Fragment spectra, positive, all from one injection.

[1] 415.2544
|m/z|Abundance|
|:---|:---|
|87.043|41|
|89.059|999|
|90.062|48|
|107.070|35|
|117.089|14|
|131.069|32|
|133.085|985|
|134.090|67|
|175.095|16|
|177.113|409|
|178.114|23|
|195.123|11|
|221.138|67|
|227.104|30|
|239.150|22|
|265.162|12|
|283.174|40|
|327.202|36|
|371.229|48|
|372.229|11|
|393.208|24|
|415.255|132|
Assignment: Neutral formula C18H38O10 ([M+H]+); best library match Nonaethylene glycol, SMILES OCCOCCOCCOCCOCCOCCOCCOCCOCCO. Class: Organooxygen compounds. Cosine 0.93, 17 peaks. Elutes at 2.4 min.
Peak assignments: 87.043 = C4H7O2+; 89.059 = C4H9O2+ (piece *CCOCCO); 107.070 = C4H11O3+ (piece *OCCOCCO); 131.069 = C6H11O3+; 133.085 = C6H13O3+ (piece *CCOCCOCCO); 175.095 = C8H15O4+; 221.138 = C10H21O5+ (piece *CCOCCOCCOCCOCCO); 265.162 = C12H25O6+ (piece *CCOCCOCCOCCOCCOCCO); 283.174 = C12H27O7+ (piece *OCCOCCOCCOCCOCCOCCO); 415.255 = precursor

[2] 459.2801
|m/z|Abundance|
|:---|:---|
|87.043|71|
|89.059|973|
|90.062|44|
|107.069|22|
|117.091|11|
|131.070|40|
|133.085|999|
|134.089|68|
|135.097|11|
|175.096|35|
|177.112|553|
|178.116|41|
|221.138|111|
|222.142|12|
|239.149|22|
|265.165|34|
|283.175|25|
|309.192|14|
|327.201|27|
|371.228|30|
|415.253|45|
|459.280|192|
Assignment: [M+H]+, C20H42O11, OCCOCCOCCOCCOCCOCCOCCOCCOCCOCCO, decaethylene glycol [level 2]. (Organic oxygen compounds > Organooxygen compounds). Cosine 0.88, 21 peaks. Elutes at 2.5 min.
Peak assignments: 87.043 = C4H7O2+; 89.059 = C4H9O2+ (piece *CCOCCO); 107.069 = C4H11O3+ (piece *OCCOCCO); 117.091 = C6H13O2+; 131.070 = C6H11O3+; 133.085 = C6H13O3+ (piece *CCOCCOCCO); 175.096 = C8H15O4+; 177.112 = C8H17O4+ (piece *CCOCCOCCOCCO); 221.138 = C10H21O5+ (piece *CCOCCOCCOCCOCCO); 327.201 = C14H31O8+ (piece *OCCOCCOCCOCCOCCOCCOCCO); 415.253 = C18H39O10+ (loss of C2H4O); 459.280 = precursor

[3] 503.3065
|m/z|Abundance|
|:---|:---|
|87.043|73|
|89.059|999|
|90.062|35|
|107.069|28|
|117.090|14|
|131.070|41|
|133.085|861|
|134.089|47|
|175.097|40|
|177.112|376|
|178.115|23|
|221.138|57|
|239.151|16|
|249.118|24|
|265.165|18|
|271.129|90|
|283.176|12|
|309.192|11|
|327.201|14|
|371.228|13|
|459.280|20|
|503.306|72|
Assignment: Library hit: undecaethylene glycol; C22H46O12; [M+H]+; OCCOCCOCCOCCOCCOCCOCCOCCOCCOCCOCCO. Class: Organooxygen compounds. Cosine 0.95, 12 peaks. Elutes at 2.5 min.
Peak assignments: 87.043 = C4H7O2+; 89.059 = C4H9O2+ (piece *CCOCCO); 107.069 = C4H11O3+ (piece *OCCOCCO); 117.090 = C6H13O2+; 131.070 = C6H11O3+; 133.085 = C6H13O3+ (piece *CCOCCOCCO); 175.097 = C8H15O4+; 177.112 = C8H17O4+ (piece *CCOCCOCCOCCO); 221.138 = C10H21O5+ (piece *CCOCCOCCOCCOCCO); 327.201 = C14H31O8+ (piece *OCCOCCOCCOCCOCCOCCOCCO); 503.306 = precursor

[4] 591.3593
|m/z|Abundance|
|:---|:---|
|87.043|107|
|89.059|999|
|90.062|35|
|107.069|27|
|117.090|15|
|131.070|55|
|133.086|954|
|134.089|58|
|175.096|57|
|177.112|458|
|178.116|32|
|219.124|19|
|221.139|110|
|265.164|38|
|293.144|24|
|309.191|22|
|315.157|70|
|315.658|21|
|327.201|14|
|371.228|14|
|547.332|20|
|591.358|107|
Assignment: Neutral formula C26H54O14 ([M+H]+); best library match HO-PEG13-OH, SMILES C(COCCO)OCCOCCOCCOCCOCCOCCOCCOCCOCCOCCOCCO. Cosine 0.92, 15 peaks. Elutes at 2.6 min.
Peak assignments: 87.043 = C4H7O2+; 89.059 = C4H9O2+ (piece *CCOCCO); 117.090 = C6H13O2+; 131.070 = C6H11O3+; 133.086 = C6H13O3+ (piece *CCOCCOCCO); 175.096 = C8H15O4+; 177.112 = C8H17O4+ (piece *CCOCCOCCOCCO); 265.164 = C12H25O6+ (piece *CCOCCOCCOCCOCCOCCO); 315.157 = C19H23O4+; 591.358 = precursor

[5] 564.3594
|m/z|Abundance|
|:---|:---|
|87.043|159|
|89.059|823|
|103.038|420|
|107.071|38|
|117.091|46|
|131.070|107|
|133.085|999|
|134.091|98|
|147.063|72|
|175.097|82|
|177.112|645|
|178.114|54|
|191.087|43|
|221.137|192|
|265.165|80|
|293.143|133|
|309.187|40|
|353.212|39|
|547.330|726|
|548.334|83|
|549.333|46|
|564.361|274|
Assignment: Level 3: C24H50O13 | [M+NH4]+ | dodecaethylene glycol or isomer | OCCOCCOCCOCCOCCOCCOCCOCCOCCOCCOCCOCCO. Class: Organic oxygen compounds > Organooxygen compounds. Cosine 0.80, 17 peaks. Elutes at 2.6 min.
Peak assignments: 87.043 = C4H7O2+; 89.059 = C4H9O2+; 117.091 = C6H13O2+; 131.070 = C6H11O3+; 133.085 = C6H13O3+; 175.097 = C8H15O4+; 177.112 = C8H17O4+; 221.137 = C10H21O5+; 547.330 = C24H51O13+ (loss of NH3); 564.361 = precursor

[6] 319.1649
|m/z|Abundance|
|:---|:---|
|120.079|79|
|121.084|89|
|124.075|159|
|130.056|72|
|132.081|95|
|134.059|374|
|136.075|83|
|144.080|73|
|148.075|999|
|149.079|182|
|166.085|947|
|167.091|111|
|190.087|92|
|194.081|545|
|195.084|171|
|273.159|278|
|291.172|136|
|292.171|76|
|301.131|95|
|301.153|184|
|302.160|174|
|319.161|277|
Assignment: Ion C17H23N2O4+, likely [M+H]+ of C17H22N2O4; structure open. Elutes at 2.8 min.
Peak assignments: 124.075 = C7H10NO+; 134.059 = C8H8NO+; 136.075 = C8H10NO+; 144.080 = C10H10N+; 148.075 = C9H10NO+; 166.085 = C9H12NO2+; 273.159 = C16H21N2O2+ (loss of CH2O2); 301.153 = C17H21N2O3+ (loss of H2O); 302.160 = C17H22N2O3+•; 319.161 = precursor

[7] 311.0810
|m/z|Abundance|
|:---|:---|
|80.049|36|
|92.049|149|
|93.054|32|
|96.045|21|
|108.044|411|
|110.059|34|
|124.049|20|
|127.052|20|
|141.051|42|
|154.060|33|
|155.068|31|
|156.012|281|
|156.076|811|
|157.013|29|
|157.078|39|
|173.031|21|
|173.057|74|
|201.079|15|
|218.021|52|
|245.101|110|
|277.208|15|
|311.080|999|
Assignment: Sulfadimethoxine, C12H14N4O4S, [M+H]+, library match (level 2). SMILES COc1cc(NS(=O)(=O)c2ccc(N)cc2)nc(OC)n1 Ambiguous: Sulfadoxine (COc1ncnc(NS(=O)(=O)c2ccc(N)cc2)c1OC) fits too. Compound class: Benzenoids > Benzene and substituted derivatives. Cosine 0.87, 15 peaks. Elutes at 2.9 min.
Peak assignments: 80.049 = C5H6N+; 92.049 = C6H6N+; 108.044 = C6H6NO+; 110.059 = C6H8NO+; 154.060 = C6H8N3O2+; 156.076 = C6H10N3O2+; 218.021 = C6H8N3O4S+ (loss of C6H7N); 245.101 = C12H13N4O2+ (loss of H2O2S); 311.080 = precursor

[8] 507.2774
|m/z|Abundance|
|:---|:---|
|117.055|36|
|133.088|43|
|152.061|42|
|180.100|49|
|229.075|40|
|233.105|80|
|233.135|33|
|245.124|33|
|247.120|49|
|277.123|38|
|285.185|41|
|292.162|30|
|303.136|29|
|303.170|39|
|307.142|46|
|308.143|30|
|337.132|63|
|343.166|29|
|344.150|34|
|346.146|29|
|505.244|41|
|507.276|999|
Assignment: Unassigned. Elutes at 2.9 min.

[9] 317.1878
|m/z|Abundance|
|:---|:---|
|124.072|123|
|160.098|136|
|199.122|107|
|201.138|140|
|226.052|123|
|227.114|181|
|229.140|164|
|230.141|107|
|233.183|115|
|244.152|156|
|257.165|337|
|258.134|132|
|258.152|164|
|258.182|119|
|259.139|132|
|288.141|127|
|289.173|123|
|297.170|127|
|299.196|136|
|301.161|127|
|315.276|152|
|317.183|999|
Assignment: No confident match or formula. Elutes at 3.4 min.

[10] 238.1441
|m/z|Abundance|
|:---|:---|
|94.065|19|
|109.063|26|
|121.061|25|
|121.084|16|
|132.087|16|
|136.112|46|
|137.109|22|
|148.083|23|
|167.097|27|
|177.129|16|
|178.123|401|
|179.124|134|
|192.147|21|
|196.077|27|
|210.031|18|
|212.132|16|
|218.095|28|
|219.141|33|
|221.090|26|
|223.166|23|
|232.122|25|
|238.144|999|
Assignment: Unassigned. Elutes at 3.4 min.

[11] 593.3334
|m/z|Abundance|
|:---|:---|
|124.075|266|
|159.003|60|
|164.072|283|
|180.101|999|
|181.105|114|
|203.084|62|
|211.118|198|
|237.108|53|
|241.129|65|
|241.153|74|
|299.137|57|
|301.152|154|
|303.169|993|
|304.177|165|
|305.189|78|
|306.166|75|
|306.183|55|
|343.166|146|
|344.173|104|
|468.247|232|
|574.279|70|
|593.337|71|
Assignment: Ion C33H45N4O6+, likely [M+H]+ of C33H44N4O6; structure open. Class: Tetrapyrroles and derivatives. Elutes at 3.6 min.
Possible structures for C33H44N4O6 [M+H]+ (probability): Urobilinogen, CCC1=C(C)C(Cc2[nH]c(Cc3[nH]c(CC4NC(=O)C(C)=C4CC)c(C)c3CCC(=O)O)c(CCC(=O)O)c2C)NC1=O 47%; CCC1=C(C)C(Cc2[nH]c(Cc3[nH]c(CC4NC(=O)C(CC)=C4C)c(C)c3CCC(=O)O)c(CCC(=O)O)c2C)NC1=O 14%; something else 39%
Peak assignments: 124.075 = C7H10NO+; 159.003 = C4H3N2O5+; 180.101 = C10H14NO2+; 203.084 = C16H11+; 211.118 = C9H15N4O2+; 237.108 = C8H17N2O6+; 241.153 = C12H21N2O3+; 299.137 = C17H19N2O3+; 301.152 = C17H21N2O3+; 303.169 = C17H23N2O3+; 304.177 = C17H24N2O3+•; 305.189 = C22H25O+; 306.183 = C21H24NO+; 344.173 = C22H22N3O+; 468.247 = C26H34N3O5+; 593.337 = precursor

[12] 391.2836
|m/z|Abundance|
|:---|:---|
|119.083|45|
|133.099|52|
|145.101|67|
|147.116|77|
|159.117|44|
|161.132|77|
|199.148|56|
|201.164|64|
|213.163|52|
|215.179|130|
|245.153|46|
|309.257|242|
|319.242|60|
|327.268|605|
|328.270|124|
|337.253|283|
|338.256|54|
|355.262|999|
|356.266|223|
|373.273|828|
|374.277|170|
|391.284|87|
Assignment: Level 3: C24H38O4 | [M+H]+ | 12-Ketolithocholic acid or isomer | CC(CCC(=O)O)C1CCC2C3CCC4CC(O)CCC4(C)C3CC(=O)C12C. Belongs to Lipids and lipid-like molecules / Steroids and steroid derivatives. Elutes at 3.7 min.
Peak assignments: 145.101 = C11H13+; 147.116 = C11H15+; 159.117 = C12H15+; 161.132 = C12H17+; 199.148 = C15H19+; 201.164 = C15H21+; 213.163 = C16H21+; 215.179 = C16H23+; 245.153 = C16H21O2+; 309.257 = C23H33+ (loss of CH6O4); 319.242 = C24H31+ (loss of H8O4); 327.268 = C23H35O+ (loss of CH2O2 + H2O); 355.262 = C24H35O2+ (loss of 2 H2O); 373.273 = C24H37O3+ (loss of H2O); 391.284 = precursor

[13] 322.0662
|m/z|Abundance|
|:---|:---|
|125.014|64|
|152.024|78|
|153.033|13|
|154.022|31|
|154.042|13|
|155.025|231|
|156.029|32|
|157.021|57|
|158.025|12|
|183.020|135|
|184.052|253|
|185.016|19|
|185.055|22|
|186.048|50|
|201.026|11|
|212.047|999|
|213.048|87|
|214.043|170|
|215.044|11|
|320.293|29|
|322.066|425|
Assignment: Neutral formula C16H16ClNO2S ([M+H]+); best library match Clopidogrel, SMILES COC(=O)C(c1ccccc1Cl)N1CCc2sccc2C1. Class: Carboxylic acids and derivatives. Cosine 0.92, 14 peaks. Elutes at 3.8 min.
Peak assignments: 125.014 = C7H6Cl+ chlorobenzyl; 155.025 = C8H8ClO+; 183.020 = C9H8ClO2+ (piece *C(C(=O)OC)c1ccccc1Cl); 184.052 = C9H11ClNO+; 212.047 = C10H11ClNO2+; 214.043 = C10H13ClNS+; 322.066 = precursor

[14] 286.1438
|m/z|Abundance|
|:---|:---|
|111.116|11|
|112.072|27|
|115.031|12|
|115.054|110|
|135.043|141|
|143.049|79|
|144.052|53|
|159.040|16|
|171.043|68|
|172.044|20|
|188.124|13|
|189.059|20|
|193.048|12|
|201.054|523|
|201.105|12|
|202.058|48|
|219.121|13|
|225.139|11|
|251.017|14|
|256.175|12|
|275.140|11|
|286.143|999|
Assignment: Ion formula C17H20NO3+; adduct and structure open. Class: Benzodioxoles. Elutes at 3.8 min.
Peak assignments: 115.054 = C9H7+; 135.043 = C8H7O2+; 143.049 = C10H7O+; 171.043 = C11H7O2+; 201.054 = C12H9O3+ (loss of C5H11N); 286.143 = precursor

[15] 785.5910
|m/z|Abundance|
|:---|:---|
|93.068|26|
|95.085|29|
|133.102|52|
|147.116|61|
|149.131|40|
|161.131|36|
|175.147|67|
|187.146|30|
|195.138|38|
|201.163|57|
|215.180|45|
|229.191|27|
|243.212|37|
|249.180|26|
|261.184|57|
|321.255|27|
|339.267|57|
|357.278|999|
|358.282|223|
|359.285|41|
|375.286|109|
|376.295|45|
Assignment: Ion formula C48H81O8+; adduct and structure open. Class: Steroids and steroid derivatives. Elutes at 3.8 min.
Possible structures for C24H40O4 [2M+H]+ (probability): ChenoDeoxyCholic acid, CC(CCC(=O)O)C1CCC2C3C(O)CC4CC(O)CCC4(C)C3CCC12C 30%; Hyodeoxycholic acid, CC(CCC(=O)O)C1CCC2C3CC(O)C4CC(O)CCC4(C)C3CCC12C 6%; something else 64%
Peak assignments: 147.116 = C11H15+; 149.131 = C11H17+; 175.147 = C13H19+; 201.163 = C15H21+; 261.184 = C17H25O2+; 339.267 = C24H35O+; 357.278 = C24H37O2+; 375.286 = C24H39O3+

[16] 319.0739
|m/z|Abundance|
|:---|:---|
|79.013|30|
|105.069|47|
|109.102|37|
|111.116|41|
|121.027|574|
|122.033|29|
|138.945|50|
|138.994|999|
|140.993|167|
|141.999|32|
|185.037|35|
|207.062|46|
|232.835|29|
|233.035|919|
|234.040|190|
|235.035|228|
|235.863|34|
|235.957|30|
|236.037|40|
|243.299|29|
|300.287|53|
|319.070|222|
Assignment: Fenofibric acid, C17H15ClO4, [M+H]+, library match (level 2). SMILES CC(C)(Oc1ccc(C(=O)c2ccc(Cl)cc2)cc1)C(=O)O. (Benzenoids > Benzene and substituted derivatives). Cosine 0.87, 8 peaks. Elutes at 4.0 min.
Peak assignments: 121.027 = C7H5O2+; 138.994 = C7H4ClO+ (piece *C(=O)c1ccc(Cl)cc1); 233.035 = C13H10ClO2+ (piece *Oc1ccc(C(=O)c2ccc(Cl)cc2)cc1); 319.070 = precursor

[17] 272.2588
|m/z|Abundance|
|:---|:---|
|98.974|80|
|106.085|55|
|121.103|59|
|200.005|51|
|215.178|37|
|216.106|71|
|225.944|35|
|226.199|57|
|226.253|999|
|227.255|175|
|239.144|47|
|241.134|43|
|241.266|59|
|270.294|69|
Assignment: Ion formula C16H34NO2+; adduct and structure open. Elutes at 4.2 min.
Peak assignments: 106.085 = C4H12NO2+; 226.253 = C15H32N+ (loss of CH2O2)

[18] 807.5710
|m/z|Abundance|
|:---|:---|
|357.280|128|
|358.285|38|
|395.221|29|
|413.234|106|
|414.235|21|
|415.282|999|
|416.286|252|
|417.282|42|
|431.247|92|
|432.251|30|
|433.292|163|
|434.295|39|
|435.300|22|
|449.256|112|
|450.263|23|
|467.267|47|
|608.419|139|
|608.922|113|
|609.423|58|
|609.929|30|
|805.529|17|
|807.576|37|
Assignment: Ion formula C48H80NaO8+; adduct and structure open. Class: Steroids and steroid derivatives. Elutes at 4.2 min.

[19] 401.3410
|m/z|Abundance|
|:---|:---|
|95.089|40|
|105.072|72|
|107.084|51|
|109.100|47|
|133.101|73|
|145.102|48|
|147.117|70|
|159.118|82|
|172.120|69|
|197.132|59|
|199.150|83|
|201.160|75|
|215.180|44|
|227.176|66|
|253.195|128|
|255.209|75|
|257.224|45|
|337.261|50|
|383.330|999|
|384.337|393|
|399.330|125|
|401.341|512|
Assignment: Ion C27H45O2+, likely [M+H]+ of C27H44O2; structure open. Class: Steroids and steroid derivatives. Elutes at 4.5 min.
Possible structures for C27H44O2 [M+H]+ (probability): alfacalcidol, C=C1C(=CC=C2CCCC3(C)C2CCC3C(C)CCCC(C)C)CC(O)CC1O 34%; cholesta-5,7-dien-3beta,24S-diol, CC(C)C(O)CCC(C)C1CCC2C3=CC=C4CC(O)CCC4(C)C3CCC21C 15%; 7-Dehydrocholesterol 5,6-oxide, CC(C)CCCC(C)C1CCC2C3=CC4OC45CC(O)CCC5(C)C3CCC21C 9%; cholesta-5,7-dien-3beta,25-diol, CC(CCCC(C)(C)O)C1CCC2C3=CC=C4CC(O)CCC4(C)C3CCC21C 7%; something else 35%
Peak assignments: 109.100 = C8H13+; 133.101 = C10H13+; 197.132 = C15H17+; 255.209 = C19H27+; 257.224 = C19H29+; 383.330 = C27H43O+ (loss of H2O); 401.341 = precursor

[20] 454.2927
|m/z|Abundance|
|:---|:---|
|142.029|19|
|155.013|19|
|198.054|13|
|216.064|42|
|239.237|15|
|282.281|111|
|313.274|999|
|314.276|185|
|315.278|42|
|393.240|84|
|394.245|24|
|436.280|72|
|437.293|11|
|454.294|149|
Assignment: Lipid: LPE 16:0 (C21H44NO7P, [M+H]+). Elutes at 4.8 min.
Peak assignments: 393.240 = C19H38O6P+ (loss of C2H7NO); 436.280 = C21H43NO6P+ (loss of H2O); 454.294 = precursor

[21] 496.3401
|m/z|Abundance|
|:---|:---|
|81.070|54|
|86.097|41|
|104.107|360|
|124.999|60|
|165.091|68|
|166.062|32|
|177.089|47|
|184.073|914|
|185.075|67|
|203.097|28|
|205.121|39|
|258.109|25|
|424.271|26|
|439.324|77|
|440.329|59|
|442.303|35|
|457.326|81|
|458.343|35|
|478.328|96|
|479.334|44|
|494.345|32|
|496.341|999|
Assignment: Level 3: LPC 16:0 | C24H50NO7P | [M+H]+. Elutes at 4.8 min.
Peak assignments: 81.070 = C6H9+; 86.097 = C5H12N+; 104.107 = C5H14NO+; 124.999 = C2H6O4P+; 165.091 = C10H13O2+; 177.089 = C11H13O2+; 184.073 = C5H15NO4P+; 205.121 = C13H17O2+; 457.326 = C22H50O7P+ (loss of C2HN); 478.328 = C24H49NO6P+ (loss of H2O); 496.341 = precursor

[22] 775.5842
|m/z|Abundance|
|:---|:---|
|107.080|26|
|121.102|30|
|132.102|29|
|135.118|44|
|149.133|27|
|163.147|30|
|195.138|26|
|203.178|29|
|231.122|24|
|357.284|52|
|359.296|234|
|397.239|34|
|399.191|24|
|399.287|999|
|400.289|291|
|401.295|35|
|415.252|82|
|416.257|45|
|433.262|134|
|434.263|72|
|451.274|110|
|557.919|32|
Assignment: Ion formula C48H80NaO6+; adduct and structure open. Class: Steroids and steroid derivatives. Elutes at 5.2 min.
Peak assignments: 399.287 = C26H39O3+

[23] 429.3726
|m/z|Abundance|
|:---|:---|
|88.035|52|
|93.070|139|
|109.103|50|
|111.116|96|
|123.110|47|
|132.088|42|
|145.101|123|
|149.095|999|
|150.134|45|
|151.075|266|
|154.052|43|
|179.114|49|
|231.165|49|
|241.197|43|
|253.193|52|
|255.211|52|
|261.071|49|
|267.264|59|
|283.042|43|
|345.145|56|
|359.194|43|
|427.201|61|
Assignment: Ion formula C29H49O2+; adduct and structure open. Elutes at 5.3 min.
Peak assignments: 93.070 = C7H9+; 111.116 = C8H15+; 145.101 = C11H13+; 149.095 = C10H13O+; 151.075 = C9H11O2+; 255.211 = C19H27+

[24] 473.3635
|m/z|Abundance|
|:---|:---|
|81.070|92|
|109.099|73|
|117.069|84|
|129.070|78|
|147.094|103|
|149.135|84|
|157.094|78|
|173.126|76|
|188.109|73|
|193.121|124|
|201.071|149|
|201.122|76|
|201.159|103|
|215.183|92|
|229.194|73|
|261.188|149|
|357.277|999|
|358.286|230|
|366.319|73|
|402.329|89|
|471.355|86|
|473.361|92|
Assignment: Ion formula C30H49O4+; adduct and structure open. Elutes at 6.6 min.
Peak assignments: 81.070 = C6H9+; 117.069 = C9H9+; 129.070 = C10H9+; 193.121 = C12H17O2+; 229.194 = C17H25+; 357.277 = C24H37O2+; 358.286 = C24H38O2+•

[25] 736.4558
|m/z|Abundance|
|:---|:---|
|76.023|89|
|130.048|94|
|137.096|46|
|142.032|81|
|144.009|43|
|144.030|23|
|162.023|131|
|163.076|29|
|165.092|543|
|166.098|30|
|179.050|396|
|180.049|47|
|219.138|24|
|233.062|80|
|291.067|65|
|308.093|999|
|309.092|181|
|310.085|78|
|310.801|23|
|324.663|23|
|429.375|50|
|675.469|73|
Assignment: Ion C39H66N3O8S+, likely [M+H]+ of C39H65N3O8S; structure open. Elutes at 6.8 min.
Peak assignments: 137.096 = C9H13O+; 142.032 = C6H8NOS+; 179.050 = C8H9N3S+•; 180.049 = C5H10NO6+; 233.062 = C13H13O2S+; 291.067 = C15H15O4S+; 308.093 = C15H18NO4S+; 309.092 = C19H17O2S+; 429.375 = C26H53O2S+

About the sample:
Organism: Homo sapiens
MS platform: maXis
This injection: extract: methanol-water (1:1); method: reverse phase C18, ESI positive, maXis II; clinical group: liver cirrhosis; material: feces
Title: twin study
Repository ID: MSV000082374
